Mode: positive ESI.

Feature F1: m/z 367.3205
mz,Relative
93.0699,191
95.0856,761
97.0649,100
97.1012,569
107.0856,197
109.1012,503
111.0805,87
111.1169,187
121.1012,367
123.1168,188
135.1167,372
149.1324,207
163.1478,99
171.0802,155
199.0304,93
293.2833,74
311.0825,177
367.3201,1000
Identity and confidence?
Lipid MG 20:1 (C23H44O4, [M+H-H2O]+); chains and positions are not fixed. Retention time: 3869 s.
Assigned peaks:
93.0699 = C7H9+
95.0856 = C7H11+
97.0649 = C6H9O+
97.1012 = C7H13+
107.0856 = C8H11+
109.1012 = C8H13+
111.0805 = C7H11O+
111.1169 = C8H15+
121.1012 = C9H13+
123.1168 = C9H15+
135.1167 = C10H15+
149.1324 = C11H17+
163.1478 = C12H19+
293.2833 = C20H37O+ loss of C3H6O2
367.3201 = precursor

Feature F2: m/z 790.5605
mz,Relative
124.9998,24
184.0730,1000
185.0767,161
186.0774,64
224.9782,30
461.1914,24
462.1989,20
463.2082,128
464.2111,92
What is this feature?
Ion C42H81NO10P+, likely [M+H]+ of C42H80NO10P; structure open. Class: Glycerophospholipids. Retention time: 3876 s.
Assigned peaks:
184.0730 = C5H15NO4P+
463.2082 = C21H36O9P+

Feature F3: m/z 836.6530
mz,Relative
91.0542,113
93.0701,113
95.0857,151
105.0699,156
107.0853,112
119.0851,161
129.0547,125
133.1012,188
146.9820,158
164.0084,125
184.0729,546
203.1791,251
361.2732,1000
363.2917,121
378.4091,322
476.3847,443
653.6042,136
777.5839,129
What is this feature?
Ion formula C49H91NO7P+; adduct and structure open. Retention time: 3891 s.
Assigned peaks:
91.0542 = C7H7+
93.0701 = C7H9+
95.0857 = C7H11+
105.0699 = C8H9+
107.0853 = C8H11+
119.0851 = C9H11+
129.0547 = C6H9O3+
133.1012 = C10H13+
184.0729 = C5H15NO4P+
203.1791 = C15H23+
361.2732 = C23H37O3+
363.2917 = C26H37N+•
378.4091 = C26H52N+
476.3847 = C26H55NO4P+
653.6042 = C48H77+

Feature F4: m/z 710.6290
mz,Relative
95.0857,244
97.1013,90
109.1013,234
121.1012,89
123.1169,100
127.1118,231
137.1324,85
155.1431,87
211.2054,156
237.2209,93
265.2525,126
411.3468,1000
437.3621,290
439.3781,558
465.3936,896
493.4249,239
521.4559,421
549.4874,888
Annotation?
Lipid: TG 40:1 (C43H80O6, [M+NH4]+). Retention time: 3914 s.
Assigned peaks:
95.0857 = C7H11+
97.1013 = C7H13+
109.1013 = C8H13+
121.1012 = C9H13+
123.1169 = C9H15+
127.1118 = C8H15O+
137.1324 = C10H17+
155.1431 = C10H19O+
211.2054 = C14H27O+
237.2209 = C16H29O+
265.2525 = C18H33O+
411.3468 = C25H47O4+
437.3621 = C27H49O4+
439.3781 = C27H51O4+
465.3936 = C29H53O4+
493.4249 = C31H57O4+
521.4559 = C33H61O4+
549.4874 = C35H65O4+

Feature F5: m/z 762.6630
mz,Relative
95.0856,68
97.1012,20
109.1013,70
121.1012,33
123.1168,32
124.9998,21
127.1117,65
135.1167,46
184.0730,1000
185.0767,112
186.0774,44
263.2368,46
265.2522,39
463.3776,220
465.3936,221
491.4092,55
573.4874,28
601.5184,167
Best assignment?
Lipid: TG 44:3 (C47H84O6, [M+NH4]+). Retention time: 3944 s.
Assigned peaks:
95.0856 = C7H11+
109.1013 = C8H13+
127.1117 = C8H15O+
135.1167 = C10H15+
263.2368 = C18H31O+
463.3776 = C29H51O4+
465.3936 = C29H53O4+
491.4092 = C31H55O4+
601.5184 = C39H69O4+

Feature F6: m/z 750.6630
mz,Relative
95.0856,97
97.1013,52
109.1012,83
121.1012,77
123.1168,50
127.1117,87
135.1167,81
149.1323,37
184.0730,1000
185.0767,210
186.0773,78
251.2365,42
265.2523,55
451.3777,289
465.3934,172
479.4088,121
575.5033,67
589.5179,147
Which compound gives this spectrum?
triacylglycerol; TG 43:2; C46H84O6; [M+NH4]+. Retention time: 3973 s.
Assigned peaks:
95.0856 = C7H11+
97.1013 = C7H13+
109.1012 = C8H13+
121.1012 = C9H13+
123.1168 = C9H15+
127.1117 = C8H15O+
135.1167 = C10H15+
251.2365 = C17H31O+
265.2523 = C18H33O+
451.3777 = C28H51O4+
465.3934 = C29H53O4+
479.4088 = C30H55O4+
575.5033 = C37H67O4+
589.5179 = C38H69O4+

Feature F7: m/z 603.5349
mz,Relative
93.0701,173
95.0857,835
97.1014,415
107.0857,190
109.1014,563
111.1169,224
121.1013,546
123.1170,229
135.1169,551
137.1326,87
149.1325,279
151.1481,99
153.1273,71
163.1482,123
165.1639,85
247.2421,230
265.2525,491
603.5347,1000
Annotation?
Ion formula C39H71O4+; adduct and structure open. Class: Glycerolipids. Retention time: 4001 s.
Assigned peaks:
93.0701 = C7H9+
95.0857 = C7H11+
97.1014 = C7H13+
107.0857 = C8H11+
109.1014 = C8H13+
111.1169 = C8H15+
121.1013 = C9H13+
123.1170 = C9H15+
135.1169 = C10H15+
137.1326 = C10H17+
149.1325 = C11H17+
151.1481 = C11H19+
153.1273 = C10H17O+
163.1482 = C12H19+
165.1639 = C12H21+
247.2421 = C18H31+
265.2525 = C18H33O+
603.5347 = precursor

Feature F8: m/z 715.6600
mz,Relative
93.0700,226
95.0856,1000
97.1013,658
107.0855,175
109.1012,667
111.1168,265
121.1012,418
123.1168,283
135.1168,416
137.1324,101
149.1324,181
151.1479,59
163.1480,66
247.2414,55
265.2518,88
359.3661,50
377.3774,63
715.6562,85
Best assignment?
Ion C47H87O4+, likely [M+H-H2O]+ of C47H88O5; structure open. Retention time: 4040 s.
Assigned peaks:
93.0700 = C7H9+
95.0856 = C7H11+
97.1013 = C7H13+
107.0855 = C8H11+
109.1012 = C8H13+
111.1168 = C8H15+
121.1012 = C9H13+
123.1168 = C9H15+
135.1168 = C10H15+
137.1324 = C10H17+
149.1324 = C11H17+
151.1479 = C11H19+
163.1480 = C12H19+
247.2414 = C18H31+
265.2518 = C18H33O+
359.3661 = C26H47+
377.3774 = C26H49O+
715.6562 = precursor

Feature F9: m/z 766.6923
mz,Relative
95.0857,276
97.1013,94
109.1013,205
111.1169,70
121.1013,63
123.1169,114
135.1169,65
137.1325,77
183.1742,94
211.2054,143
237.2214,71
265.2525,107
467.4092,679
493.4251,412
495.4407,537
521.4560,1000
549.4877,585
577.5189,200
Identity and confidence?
triacylglycerol; TG 44:1; C47H88O6; [M+NH4]+. Retention time: 4068 s.
Assigned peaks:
95.0857 = C7H11+
97.1013 = C7H13+
109.1013 = C8H13+
111.1169 = C8H15+
121.1013 = C9H13+
123.1169 = C9H15+
135.1169 = C10H15+
137.1325 = C10H17+
183.1742 = C12H23O+
211.2054 = C14H27O+
237.2214 = C16H29O+
265.2525 = C18H33O+
467.4092 = C29H55O4+
493.4251 = C31H57O4+
495.4407 = C31H59O4+
521.4560 = C33H61O4+
549.4877 = C35H65O4+
577.5189 = C37H69O4+

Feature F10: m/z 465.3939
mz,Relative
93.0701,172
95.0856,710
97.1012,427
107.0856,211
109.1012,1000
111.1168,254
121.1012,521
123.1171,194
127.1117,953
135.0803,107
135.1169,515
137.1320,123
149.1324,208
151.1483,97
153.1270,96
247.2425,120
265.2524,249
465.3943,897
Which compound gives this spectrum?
Ion formula C29H53O4+; adduct and structure open. Class: Glycerolipids. Retention time: 4105 s.
Assigned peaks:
93.0701 = C7H9+
95.0856 = C7H11+
97.1012 = C7H13+
107.0856 = C8H11+
109.1012 = C8H13+
111.1168 = C8H15+
121.1012 = C9H13+
123.1171 = C9H15+
127.1117 = C8H15O+
135.0803 = C9H11O+
135.1169 = C10H15+
137.1320 = C10H17+
149.1324 = C11H17+
151.1483 = C11H19+
153.1270 = C10H17O+
247.2425 = C18H31+
265.2524 = C18H33O+
465.3943 = precursor

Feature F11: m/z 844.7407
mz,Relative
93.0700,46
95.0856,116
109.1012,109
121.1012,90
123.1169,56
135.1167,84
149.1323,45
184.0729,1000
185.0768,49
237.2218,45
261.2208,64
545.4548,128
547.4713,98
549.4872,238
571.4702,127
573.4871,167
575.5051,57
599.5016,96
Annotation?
triacylglycerol; TG 50:4; C53H94O6; [M+NH4]+. Retention time: 4115 s.
Assigned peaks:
93.0700 = C7H9+
95.0856 = C7H11+
109.1012 = C8H13+
121.1012 = C9H13+
123.1169 = C9H15+
135.1167 = C10H15+
149.1323 = C11H17+
237.2218 = C16H29O+
261.2208 = C18H29O+
545.4548 = C35H61O4+
547.4713 = C35H63O4+
549.4872 = C35H65O4+
571.4702 = C37H63O4+
573.4871 = C37H65O4+
575.5051 = C37H67O4+
599.5016 = C39H67O4+

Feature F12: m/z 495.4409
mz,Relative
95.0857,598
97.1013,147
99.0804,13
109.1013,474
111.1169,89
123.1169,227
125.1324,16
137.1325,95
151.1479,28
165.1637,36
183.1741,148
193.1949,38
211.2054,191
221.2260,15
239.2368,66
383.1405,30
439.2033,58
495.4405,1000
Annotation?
Ion formula C31H59O4+; adduct and structure open. Retention time: 4135 s.
Assigned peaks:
95.0857 = C7H11+
97.1013 = C7H13+
109.1013 = C8H13+
111.1169 = C8H15+
123.1169 = C9H15+
137.1325 = C10H17+
151.1479 = C11H19+
165.1637 = C12H21+
183.1741 = C12H23O+
193.1949 = C14H25+
211.2054 = C14H27O+
239.2368 = C16H31O+
495.4405 = precursor

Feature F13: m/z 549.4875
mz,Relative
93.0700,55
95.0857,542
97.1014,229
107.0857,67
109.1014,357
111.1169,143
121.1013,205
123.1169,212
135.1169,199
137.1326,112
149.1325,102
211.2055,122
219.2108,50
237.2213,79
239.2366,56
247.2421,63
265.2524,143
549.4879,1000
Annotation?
Ion formula C35H65O4+; adduct and structure open. Retention time: 4136 s.
Assigned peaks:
93.0700 = C7H9+
95.0857 = C7H11+
97.1014 = C7H13+
107.0857 = C8H11+
109.1014 = C8H13+
111.1169 = C8H15+
121.1013 = C9H13+
123.1169 = C9H15+
135.1169 = C10H15+
137.1326 = C10H17+
149.1325 = C11H17+
211.2055 = C14H27O+
219.2108 = C16H27+
237.2213 = C16H29O+
239.2366 = C16H31O+
247.2421 = C18H31+
265.2524 = C18H33O+
549.4879 = precursor

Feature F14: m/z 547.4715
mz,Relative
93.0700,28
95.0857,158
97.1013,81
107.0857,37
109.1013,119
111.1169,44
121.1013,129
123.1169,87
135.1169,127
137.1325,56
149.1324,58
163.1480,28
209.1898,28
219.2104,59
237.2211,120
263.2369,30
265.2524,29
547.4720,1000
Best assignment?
Ion formula C35H63O4+; adduct and structure open. Class: Glycerolipids. Retention time: 4146 s.
Assigned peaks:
93.0700 = C7H9+
95.0857 = C7H11+
97.1013 = C7H13+
107.0857 = C8H11+
109.1013 = C8H13+
111.1169 = C8H15+
121.1013 = C9H13+
123.1169 = C9H15+
135.1169 = C10H15+
137.1325 = C10H17+
149.1324 = C11H17+
163.1480 = C12H19+
209.1898 = C14H25O+
219.2104 = C16H27+
237.2211 = C16H29O+
263.2369 = C18H31O+
265.2524 = C18H33O+
547.4720 = precursor

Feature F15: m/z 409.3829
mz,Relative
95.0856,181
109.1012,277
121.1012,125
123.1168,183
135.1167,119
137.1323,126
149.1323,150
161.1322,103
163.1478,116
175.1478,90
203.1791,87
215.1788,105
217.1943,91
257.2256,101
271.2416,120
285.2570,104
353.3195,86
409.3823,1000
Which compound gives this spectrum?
Ion formula C30H49+; adduct and structure open. Retention time: 4165 s.
Assigned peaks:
95.0856 = C7H11+
109.1012 = C8H13+
121.1012 = C9H13+
123.1168 = C9H15+
135.1167 = C10H15+
137.1323 = C10H17+
149.1323 = C11H17+
161.1322 = C12H17+
163.1478 = C12H19+
175.1478 = C13H19+
203.1791 = C15H23+
215.1788 = C16H23+
217.1943 = C16H25+
257.2256 = C19H29+
271.2416 = C20H31+
285.2570 = C21H33+
353.3195 = C26H41+ loss of C4H8
409.3823 = precursor

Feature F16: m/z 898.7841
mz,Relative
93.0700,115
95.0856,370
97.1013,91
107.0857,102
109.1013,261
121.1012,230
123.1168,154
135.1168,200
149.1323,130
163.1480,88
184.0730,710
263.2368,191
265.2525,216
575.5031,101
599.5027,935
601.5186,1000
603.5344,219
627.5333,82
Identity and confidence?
triacylglycerol; TG 54:5; C57H100O6; [M+NH4]+. Retention time: 4167 s.
Assigned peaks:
93.0700 = C7H9+
95.0856 = C7H11+
97.1013 = C7H13+
107.0857 = C8H11+
109.1013 = C8H13+
121.1012 = C9H13+
123.1168 = C9H15+
135.1168 = C10H15+
149.1323 = C11H17+
163.1480 = C12H19+
263.2368 = C18H31O+
265.2525 = C18H33O+
575.5031 = C37H67O4+
599.5027 = C39H67O4+
601.5186 = C39H69O4+
603.5344 = C39H71O4+
627.5333 = C41H71O4+

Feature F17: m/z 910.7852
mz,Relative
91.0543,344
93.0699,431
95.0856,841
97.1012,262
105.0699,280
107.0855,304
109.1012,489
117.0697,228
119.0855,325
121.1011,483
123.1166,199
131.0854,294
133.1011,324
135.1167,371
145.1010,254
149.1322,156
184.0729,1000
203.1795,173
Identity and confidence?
Formula C58H100O6 ([M+NH4]+), rings plus double bonds: 9. No structure assigned. Retention time: 4168 s.
Assigned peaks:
91.0543 = C7H7+
93.0699 = C7H9+
95.0856 = C7H11+
97.1012 = C7H13+
105.0699 = C8H9+
107.0855 = C8H11+
109.1012 = C8H13+
117.0697 = C9H9+
119.0855 = C9H11+
121.1011 = C9H13+
123.1166 = C9H15+
131.0854 = C10H11+
133.1011 = C10H13+
135.1167 = C10H15+
145.1010 = C11H13+
149.1322 = C11H17+
184.0729 = C9H12O4+•
203.1795 = C15H23+

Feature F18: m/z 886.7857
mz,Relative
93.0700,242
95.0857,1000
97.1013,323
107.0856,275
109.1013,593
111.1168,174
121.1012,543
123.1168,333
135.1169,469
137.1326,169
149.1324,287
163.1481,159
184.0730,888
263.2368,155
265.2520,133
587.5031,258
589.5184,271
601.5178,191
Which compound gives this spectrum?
triacylglycerol; TG 53:4; C56H100O6; [M+NH4]+. Retention time: 4178 s.
Assigned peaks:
93.0700 = C7H9+
95.0857 = C7H11+
97.1013 = C7H13+
107.0856 = C8H11+
109.1013 = C8H13+
111.1168 = C8H15+
121.1012 = C9H13+
123.1168 = C9H15+
135.1169 = C10H15+
137.1326 = C10H17+
149.1324 = C11H17+
163.1481 = C12H19+
263.2368 = C18H31O+
265.2520 = C18H33O+
587.5031 = C38H67O4+
589.5184 = C38H69O4+
601.5178 = C39H69O4+

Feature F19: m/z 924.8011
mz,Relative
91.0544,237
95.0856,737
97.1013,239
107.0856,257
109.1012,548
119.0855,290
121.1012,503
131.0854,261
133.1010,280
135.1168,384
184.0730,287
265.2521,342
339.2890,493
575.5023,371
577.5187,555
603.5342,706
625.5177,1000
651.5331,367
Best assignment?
[M+NH4]+ of TG 56:6, C59H102O6 (rule-based lipid annotation). Retention time: 4187 s.
Assigned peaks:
91.0544 = C7H7+
95.0856 = C7H11+
97.1013 = C7H13+
107.0856 = C8H11+
109.1012 = C8H13+
119.0855 = C9H11+
121.1012 = C9H13+
131.0854 = C10H11+
133.1010 = C10H13+
135.1168 = C10H15+
265.2521 = C18H33O+
339.2890 = C21H39O3+
575.5023 = C37H67O4+
577.5187 = C37H69O4+
603.5342 = C39H71O4+
625.5177 = C41H69O4+
651.5331 = C43H71O4+

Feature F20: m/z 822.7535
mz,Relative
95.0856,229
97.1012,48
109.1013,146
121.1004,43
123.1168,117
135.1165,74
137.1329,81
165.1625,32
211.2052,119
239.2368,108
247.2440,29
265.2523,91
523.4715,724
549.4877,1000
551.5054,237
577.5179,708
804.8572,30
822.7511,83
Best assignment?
triacylglycerol; TG 48:1; C51H96O6; [M+NH4]+. Retention time: 4195 s.
Assigned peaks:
95.0856 = C7H11+
97.1012 = C7H13+
109.1013 = C8H13+
121.1004 = C9H13+
123.1168 = C9H15+
135.1165 = C10H15+
137.1329 = C10H17+
211.2052 = C14H27O+
239.2368 = C16H31O+
265.2523 = C18H33O+
523.4715 = C33H63O4+
549.4877 = C35H65O4+
551.5054 = C35H67O4+
577.5179 = C37H69O4+
822.7511 = precursor

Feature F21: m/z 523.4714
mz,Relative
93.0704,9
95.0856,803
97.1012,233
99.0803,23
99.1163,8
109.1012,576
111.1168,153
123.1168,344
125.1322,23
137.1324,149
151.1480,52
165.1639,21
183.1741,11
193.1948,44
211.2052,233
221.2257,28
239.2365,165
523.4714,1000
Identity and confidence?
Ion formula C33H63O4+; adduct and structure open. Class: Glycerolipids. Retention time: 4196 s.
Assigned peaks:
95.0856 = C7H11+
97.1012 = C7H13+
109.1012 = C8H13+
111.1168 = C8H15+
123.1168 = C9H15+
137.1324 = C10H17+
151.1480 = C11H19+
193.1948 = C14H25+
211.2052 = C14H27O+
239.2365 = C16H31O+
523.4714 = precursor

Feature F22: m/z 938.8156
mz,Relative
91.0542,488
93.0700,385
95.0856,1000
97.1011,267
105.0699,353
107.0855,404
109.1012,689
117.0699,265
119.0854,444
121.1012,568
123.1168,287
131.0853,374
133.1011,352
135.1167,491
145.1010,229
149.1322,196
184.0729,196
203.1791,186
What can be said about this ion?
Ion C60H108NO6+, likely [M+NH4]+ of C60H104O6; structure open. Retention time: 4215 s.
Assigned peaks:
91.0542 = C7H7+
93.0700 = C7H9+
95.0856 = C7H11+
97.1011 = C7H13+
105.0699 = C8H9+
107.0855 = C8H11+
109.1012 = C8H13+
117.0699 = C9H9+
119.0854 = C9H11+
121.1012 = C9H13+
123.1168 = C9H15+
131.0853 = C10H11+
133.1011 = C10H13+
135.1167 = C10H15+
145.1010 = C11H13+
149.1322 = C11H17+
184.0729 = C9H12O4+•
203.1791 = C15H23+

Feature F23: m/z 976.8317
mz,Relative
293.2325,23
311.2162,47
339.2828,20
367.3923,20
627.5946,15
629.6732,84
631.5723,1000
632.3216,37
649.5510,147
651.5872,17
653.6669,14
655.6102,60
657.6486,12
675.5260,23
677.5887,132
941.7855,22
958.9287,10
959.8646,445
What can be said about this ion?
Ion formula C63H110NO6+; adduct and structure open. Class: Glycerolipids. Retention time: 4224 s.
Assigned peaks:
677.5887 = C46H77O3+

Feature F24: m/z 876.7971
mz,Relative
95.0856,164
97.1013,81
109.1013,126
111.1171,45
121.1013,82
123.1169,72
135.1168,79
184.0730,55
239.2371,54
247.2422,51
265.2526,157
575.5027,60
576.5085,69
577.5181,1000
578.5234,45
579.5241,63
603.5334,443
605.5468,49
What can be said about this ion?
Level 3: TG 52:2 | C55H102O6 | [M+NH4]+. Retention time: 4226 s.
Assigned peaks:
95.0856 = C7H11+
97.1013 = C7H13+
109.1013 = C8H13+
111.1171 = C8H15+
121.1013 = C9H13+
123.1169 = C9H15+
135.1168 = C10H15+
239.2371 = C16H31O+
247.2422 = C18H31+
265.2526 = C18H33O+
575.5027 = C37H67O4+
577.5181 = C37H69O4+
603.5334 = C39H71O4+

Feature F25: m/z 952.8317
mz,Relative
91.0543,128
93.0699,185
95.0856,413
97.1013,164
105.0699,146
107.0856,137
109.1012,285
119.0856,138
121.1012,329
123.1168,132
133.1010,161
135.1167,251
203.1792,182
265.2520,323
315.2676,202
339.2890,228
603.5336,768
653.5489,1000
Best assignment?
triacylglycerol; TG 58:6; C61H106O6; [M+NH4]+. Retention time: 4228 s.
Assigned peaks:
91.0543 = C7H7+
93.0699 = C7H9+
95.0856 = C7H11+
97.1013 = C7H13+
105.0699 = C8H9+
107.0856 = C8H11+
109.1012 = C8H13+
119.0856 = C9H11+
121.1012 = C9H13+
123.1168 = C9H15+
133.1010 = C10H13+
135.1167 = C10H15+
203.1792 = C15H23+
265.2520 = C18H33O+
315.2676 = C22H35O+
339.2890 = C21H39O3+
603.5336 = C39H71O4+
653.5489 = C43H73O4+

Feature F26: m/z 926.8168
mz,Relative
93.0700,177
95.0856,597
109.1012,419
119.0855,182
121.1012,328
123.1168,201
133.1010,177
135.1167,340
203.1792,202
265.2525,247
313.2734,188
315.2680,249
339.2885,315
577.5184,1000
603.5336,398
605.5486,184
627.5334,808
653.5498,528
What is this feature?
Lipid: TG 56:5 (C59H104O6, [M+NH4]+). Retention time: 4231 s.
Assigned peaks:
93.0700 = C7H9+
95.0856 = C7H11+
109.1012 = C8H13+
119.0855 = C9H11+
121.1012 = C9H13+
123.1168 = C9H15+
133.1010 = C10H13+
135.1167 = C10H15+
203.1792 = C15H23+
265.2525 = C18H33O+
313.2734 = C19H37O3+
315.2680 = C22H35O+
339.2885 = C21H39O3+
577.5184 = C37H69O4+
603.5336 = C39H71O4+
605.5486 = C39H73O4+
627.5334 = C41H71O4+
653.5498 = C43H73O4+

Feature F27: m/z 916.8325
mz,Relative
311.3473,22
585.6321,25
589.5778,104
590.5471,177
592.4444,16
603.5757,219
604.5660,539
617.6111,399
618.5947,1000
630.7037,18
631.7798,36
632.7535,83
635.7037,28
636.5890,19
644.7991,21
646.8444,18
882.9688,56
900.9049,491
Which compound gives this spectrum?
Ion formula C58H110NO6+; adduct and structure open. Retention time: 4262 s.
Assigned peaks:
604.5660 = C39H74NO3+

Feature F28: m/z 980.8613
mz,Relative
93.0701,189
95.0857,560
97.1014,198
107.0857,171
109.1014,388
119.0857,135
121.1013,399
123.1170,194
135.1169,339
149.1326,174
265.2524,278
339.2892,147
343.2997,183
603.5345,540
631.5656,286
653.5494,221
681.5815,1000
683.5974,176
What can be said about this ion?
triacylglycerol; TG 60:6; C63H110O6; [M+NH4]+. Retention time: 4266 s.
Assigned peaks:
93.0701 = C7H9+
95.0857 = C7H11+
97.1014 = C7H13+
107.0857 = C8H11+
109.1014 = C8H13+
119.0857 = C9H11+
121.1013 = C9H13+
123.1170 = C9H15+
135.1169 = C10H15+
149.1326 = C11H17+
265.2524 = C18H33O+
339.2892 = C21H39O3+
343.2997 = C24H39O+
603.5345 = C39H71O4+
631.5656 = C41H75O4+
653.5494 = C43H73O4+
681.5815 = C45H77O4+
683.5974 = C45H79O4+

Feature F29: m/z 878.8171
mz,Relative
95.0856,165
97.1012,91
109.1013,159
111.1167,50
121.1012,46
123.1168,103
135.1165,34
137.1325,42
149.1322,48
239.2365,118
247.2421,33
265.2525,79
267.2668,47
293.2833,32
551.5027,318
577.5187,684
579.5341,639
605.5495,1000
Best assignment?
triacylglycerol; TG 52:1; C55H104O6; [M+NH4]+. Retention time: 4281 s.
Assigned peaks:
95.0856 = C7H11+
97.1012 = C7H13+
109.1013 = C8H13+
111.1167 = C8H15+
121.1012 = C9H13+
123.1168 = C9H15+
137.1325 = C10H17+
149.1322 = C11H17+
239.2365 = C16H31O+
265.2525 = C18H33O+
551.5027 = C35H67O4+
577.5187 = C37H69O4+
579.5341 = C37H71O4+
605.5495 = C39H73O4+

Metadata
Species: Homo sapiens
Instrument: LTQ Orbitrap Velos
Study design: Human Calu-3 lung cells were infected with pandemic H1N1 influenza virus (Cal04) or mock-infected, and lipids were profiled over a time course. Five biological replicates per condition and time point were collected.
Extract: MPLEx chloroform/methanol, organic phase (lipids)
Treatment: mock infection
Strain: Calu-3
Time: 36 h
Material: cultured lung cells, lipid extract
Method: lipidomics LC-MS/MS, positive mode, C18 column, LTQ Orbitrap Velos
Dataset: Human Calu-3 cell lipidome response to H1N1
Keywords: omics, lipidomics, H7N9
